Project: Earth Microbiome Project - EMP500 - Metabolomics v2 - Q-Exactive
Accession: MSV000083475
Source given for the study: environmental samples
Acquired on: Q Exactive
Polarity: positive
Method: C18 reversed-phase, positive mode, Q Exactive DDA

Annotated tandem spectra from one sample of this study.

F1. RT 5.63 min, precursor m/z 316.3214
58.0657 <118> C3H8N+ | 59.0735 <314>
60.0812 <74> C3H10N+ | 103.0045 <22>
104.0710 <68> C4H10NO2+ | 172.1157 <23>
172.1697 <999> C10H22NO+ | 186.1854 <38>
296.9790 <25> | 298.3112 <30>
316.3205 <610> precursor
Result: The ion is C19H42NO2+.

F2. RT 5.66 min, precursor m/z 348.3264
53.0756 <13> | 57.0703 <27> C4H9+
58.0656 <76> C3H8N+ | 69.0703 <34> C5H9+
71.0857 <17> C5H11+ | 83.0856 <44> C6H11+
91.0543 <371> C7H7+ | 95.0852 <22> C7H11+
97.1010 <18> C7H13+ | 136.1122 <69> C9H14N+
141.1423 <18> | 152.1098 <18>
211.2065 <104> C14H27O+ | 240.2691 <33> C16H34N+
253.0733 <19> | 256.2644 <100> C16H34NO+ loss of C7H8
348.3263 <999> precursor
Result: The ion is C23H42NO+.

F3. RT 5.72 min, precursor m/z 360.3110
64.9601 <29> | 86.0601 <38>
104.0704 <39> | 116.0707 <105> C5H10NO2+
134.0812 <999> C5H12NO3+ | 284.1045 <34>
342.2998 <167> C20H40NO3+ loss of H2O | 360.3108 <73> precursor
Result: The ion is C20H42NO4+.

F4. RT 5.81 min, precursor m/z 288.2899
55.0547 <35> C4H7+ | 57.0703 <41> C4H9+
60.0812 <55> | 62.0605 <999> C2H8NO+
69.0702 <105> C5H9+ | 71.0858 <27> C5H11+
72.0811 <57> | 83.0856 <87> C6H11+
90.9765 <53> | 97.1013 <85> C7H13+
111.1169 <34> C8H15+ | 227.2365 <32>
288.2896 <926> precursor
Result: Level 3: related to the [M+H]+ ion of Pentadecanoyl Ethanolamide, CCCCCCCCCCCCCCC(=O)NCCO, with +H2 (+2.0157 Da). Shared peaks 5, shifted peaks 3. Formula C17H37NO2, [M+H]+. Reads as two more hydrogens (a reduced form). The formula is firmer than the structure.

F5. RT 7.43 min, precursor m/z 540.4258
57.0699 <34> | 62.0604 <57> C2H8NO+
64.9778 <311> | 81.0703 <76> C6H9+
102.0915 <332> C5H12NO+ | 110.0979 <36>
123.1168 <284> C9H15+ | 124.0016 <38>
200.9521 <381> | 216.0771 <47>
247.0482 <44> | 283.2635 <464> C18H35O2+
289.2874 <45> | 340.3211 <999> C21H42NO2+
366.3404 <53> | 395.3101 <43>
420.7660 <42> | 540.4252 <250> precursor
Result: Ion C31H58NO6+, likely [M+H]+ of C31H57NO6; structure open. Likely class: Fatty Acyls.
Candidates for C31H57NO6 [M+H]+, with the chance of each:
- 0.23 CCCCCCCCCCCCCCCC(=O)OCCN1C(C)(C)CC(OC(=O)CCC(=O)O)CC1(C)C (in silico)
- 0.77 other

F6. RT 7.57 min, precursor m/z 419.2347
57.0704 <230> C4H9+ | 68.0040 <20>
90.9768 <76> | 251.0469 <999> C12H12O4P+
307.1093 <704> C16H20O4P+ | 360.7686 <26>
363.1724 <663> C20H28O4P+ loss of C4H8
Result: The ion is C24H36O4P+. May be an in-source fragment.

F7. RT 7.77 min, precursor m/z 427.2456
167.1042 <165> C8H16NaO2+ | 171.0052 <27>
189.0162 <85> C8H6NaO4+ | 301.1398 <102>
315.1220 <128> | 427.2458 <999> precursor
Result: Ion C24H36NaO5+, likely [M+Na]+ of C24H36O5; structure open.
Candidates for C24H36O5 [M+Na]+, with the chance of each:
- 0.08 CCCCC(CC)COC(=O)c1ccccc1C(=O)OCC(CC)CCC(C)=O (in silico)
- 0.05 2-O-octanoyl 1-O-octyl benzene-1,2-dicarboxylate, CCCCCCCCOC(=O)c1ccccc1C(=O)OC(=O)CCCCCCC
- 0.87 other

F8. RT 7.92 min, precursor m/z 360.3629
54.9283 <12> | 58.0657 <207> C3H8N+
91.0543 <556> C7H7+ | 225.2072 <14>
258.2994 <14> | 268.3001 <310> C18H38N+ loss of C7H8
277.8936 <13> | 360.3625 <999> precursor
Result: Cetalkonium, CCCCCCCCCCCCCCCC[N+](C)(C)Cc1ccccc1 or a close isomer (C25H46N, [M]+). Likely class: Benzene and substituted derivatives.
Candidates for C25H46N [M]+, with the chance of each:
- 0.97 Cetalkonium, CCCCCCCCCCCCCCCC[N+](C)(C)Cc1ccccc1
- 0.03 other
